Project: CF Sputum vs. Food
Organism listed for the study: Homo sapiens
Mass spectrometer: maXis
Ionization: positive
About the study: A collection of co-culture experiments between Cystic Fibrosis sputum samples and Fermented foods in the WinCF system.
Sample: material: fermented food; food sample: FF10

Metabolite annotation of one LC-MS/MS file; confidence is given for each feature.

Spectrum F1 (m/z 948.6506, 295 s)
Intermediate (5-20%): 192.1004 279.1693 [C15H23N2O3+] 353.2244 [C22H29N2O2+] 412.2845 [C26H38NO3+] 412.6845 414.2870 [C22H40NO6+] 431.3004 [C23H43O7+] 449.3042 466.0943 483.3425 [C26H47N2O6+] 510.2801 811.3672
Dominant (>20%): 430.3007 [C29H38N2O+•] 448.3075 [C26H42NO5+] 466.3190 [C26H44NO6+] 467.3182 [C30H43O4+] 488.3004 [C28H42NO6+] 931.6185
Assignment: Ion formula C52H90N3O12+; adduct and structure open. Another ion of the same compound would help confirm this.

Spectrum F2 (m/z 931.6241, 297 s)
Intermediate (5-20%): 158.0806 [C7H12NO3+] 160.0437 274.2722 298.0784 364.1948 [C26H24N2+•] 504.2540 [C34H34NO3+] 843.9046
Dominant (>20%): 302.1764 [C18H24NO3+] 337.2513 412.2837 [C26H38NO3+] 413.2906 [C23H41O6+] 430.2937 431.2995 448.3062 [C26H42NO5+] 449.3116 466.3148 467.3214 [C23H47O9+] 488.2975 [C35H38NO+]
Assignment: Ion formula C52H87N2O12+; adduct and structure open. Likely class: Steroids and steroid derivatives.

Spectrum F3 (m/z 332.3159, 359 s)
Intermediate (5-20%): 86.0626 88.0746 107.0861 [C8H11+] 109.0991 128.0635 132.0989 141.0676 146.1147 161.1547 [C9H21O2+] 188.2217 203.9796 270.1791 271.2790 314.3054 [C19H40NO2+ (H2O lost)] 315.3159
Dominant (>20%): 102.0904 270.2790 [C17H36NO+ (C2H6O2 lost)] 332.3164 [C19H42NO3+ precursor]
Assignment: Ion formula C19H42NO3+; adduct and structure open.

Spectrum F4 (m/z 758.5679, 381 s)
Intermediate (5-20%): 104.1058 120.0779 124.9978 138.0941 185.0735 300.1616 343.1355 420.1927 433.4405 [C30H57O+] 437.1892 438.1909 439.2051 453.1602 517.1640 533.8322 614.3898 758.5686 [C42H81NO8P+ precursor]
Dominant (>20%): 184.0723
Assignment: Lipid: PC 34:2 (C42H80NO8P, [M+H]+).

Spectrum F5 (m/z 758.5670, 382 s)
Intermediate (5-20%): 104.1111 185.0768 213.0610 238.2536 [C16H32N+] 335.2246 375.2097 400.2611 [C21H39NO4P+] 431.2584 [C22H40O6P+] 438.1939 440.1459 440.1945 441.3144 [C25H46O4P+] 651.9044 755.5038
Dominant (>20%): 184.0730 339.2451 437.1969 758.5645 [C42H81NO8P+ precursor]
Assignment: Level 3: PC 34:2 | C42H80NO8P | [M+H]+.

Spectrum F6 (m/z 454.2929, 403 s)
Intermediate (5-20%): 98.9824 119.0434 121.0647 [C8H9O+] 122.0136 124.0155 [C2H7NO3P+] 137.1592 173.0267 216.0603 233.1756 [C12H25O4+] 246.9819 254.1749 282.2846 284.9753 337.2078 393.3598
Dominant (>20%): 109.1012 [C8H13+] 313.2738 [C19H37O3+] 314.2725
Assignment: Fragments are those of a lysophosphatidylethanolamine. Mass fits LPE 16:0, C21H44NO7P, as [M+H]+.

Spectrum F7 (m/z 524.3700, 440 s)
Minor (<5%): 87.0465 105.1062 125.0846 125.9978 155.0092 163.1493 186.1439 205.0911 231.0162 317.0585 324.2698 355.2386 524.3694 [C26H55NO7P+ precursor]
Intermediate (5-20%): 125.0002 [C2H6O4P+] 185.0750 321.2379 522.6038
Dominant (>20%): 184.0737
Assignment: Ion formula C26H55NO7P+; adduct and structure open. Likely class: Glycerophospholipids.

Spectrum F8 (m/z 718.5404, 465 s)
Intermediate (5-20%): 221.0738 240.2391 308.2889 313.2710 321.2394 339.2848 339.3135 421.2440 573.4996 [C34H70O4P+] 577.5952 579.5302
Dominant (>20%): 184.0723 239.2374 [C16H31O+] 323.2519 379.2820 419.1790 577.5170 [C37H69O4+] 578.5186
Assignment: Ion formula C39H77NO8P+; adduct and structure open. Likely class: Glycerophospholipids.

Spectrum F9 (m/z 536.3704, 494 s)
Intermediate (5-20%): 83.0902 85.1009 [C6H13+] 252.2628 257.2612 271.2835 282.2233 [C20H28N+] 296.3581 534.4570
Dominant (>20%): 169.0840 197.0818 [C10H13O4+] 264.2679 [C18H34N+] 264.3330 265.2715 270.2791 [C17H36NO+] 279.1893 395.3505 457.3463 [C26H50O4P+ (CH5NO3 lost)] 458.3554
Assignment: Fragments are those of a lysophosphatidylethanolamine. Mass fits LPE 22:1, C27H54NO7P, as [M+H]+.

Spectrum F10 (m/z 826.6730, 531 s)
Intermediate (5-20%): 105.1083 109.1054 151.0724 185.0777 204.0832 264.3042 284.1537 560.4953 560.5400 [C37H70NO2+] 628.5977 647.6073 808.6725 809.6677 822.6498
Dominant (>20%): 184.0730 264.2665 629.6122 [C42H79NO2+•] 646.6175
Assignment: [M+H]+ of PC O-40:3, C48H92NO7P (rule-based lipid annotation). Sum composition; the individual chains are not resolved.

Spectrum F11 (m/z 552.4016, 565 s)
Intermediate (5-20%): 109.1000 193.1321 258.2313 272.2512 298.3083 311.2307 337.1015 337.3315 380.3874 [C25H50NO+] 381.3827 411.2642 492.5434 508.5437 509.3178 509.5522
Dominant (>20%): 411.3830 [C26H51O3+] 412.3873 550.6320
Assignment: Level 3: LPE 23:0 | C28H58NO7P | [M+H]+.

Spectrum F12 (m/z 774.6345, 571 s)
Minor (<5%): 156.1199 175.1141 182.7853 772.5920
Intermediate (5-20%): 184.1080 185.0751 293.2089 294.2212 419.3539 [C27H47O3+] 482.5324 [C32H68NO+] 494.5645 [C34H72N+] 495.5702 619.5397 629.5549 632.4927 719.4601 774.6335 [C44H89NO7P+ precursor]
Dominant (>20%): 184.0735
Assignment: [M+H]+ of PC O-36:1, C44H88NO7P (rule-based lipid annotation).

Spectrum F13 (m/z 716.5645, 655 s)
Intermediate (5-20%): 184.0723 211.2058 247.2411 252.2689 [C17H34N+] 272.2555 282.2792 [C18H36NO+] 506.4930 [C33H64NO2+] 519.4946 520.5015 537.5074 575.5002 576.5085 698.5598 [C40H76NO8+ (H2O lost)] 699.5564
Dominant (>20%): 264.2683 [C18H34N+] 265.2720 518.4939 536.5034 [C34H66NO3+]
Assignment: Tentative: HexCer 34:1;O3 (C40H77NO9, [M+H]+). (hexosylceramide)

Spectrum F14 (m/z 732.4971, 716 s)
Minor (<5%): 86.0960 111.1184 125.0004 [C2H6O4P+] 152.1544 165.1310 183.8300 307.3023 551.3561 591.5396 607.3928 663.4576 686.4321 689.4443 732.4932 [C42H71NO7P+ precursor]
Intermediate (5-20%): 185.0769 688.4443 [C40H65O7P+•]
Dominant (>20%): 184.0735 687.4410 [C40H64O7P+ (C2H7N lost)]
Assignment: Level 3: PC O-34:8 | C42H70NO7P | [M+H]+.

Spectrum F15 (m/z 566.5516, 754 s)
Intermediate (5-20%): 95.0850 [C7H11+] 97.1009 [C7H13+] 102.0757 110.1033 156.1029 [C8H14NO2+] 252.2686 [C17H34N+] 265.2712 282.2773 283.2860 284.3038 292.3035 305.1770 310.3089 522.5648 548.5450 549.5444 564.6387
Dominant (>20%): 264.2693 [C18H34N+]
Assignment: Head-group and chain ions give ceramide: Cer 18:1;O2/18:0, C36H71NO3, [M+H]+.

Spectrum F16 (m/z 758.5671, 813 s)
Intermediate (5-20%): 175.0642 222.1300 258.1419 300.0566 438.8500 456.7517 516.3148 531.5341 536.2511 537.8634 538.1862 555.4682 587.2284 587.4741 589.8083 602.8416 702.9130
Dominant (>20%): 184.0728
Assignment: [M+H]+ of PC 34:2, C42H80NO8P (rule-based lipid annotation). Only the total of carbons and double bonds is known.
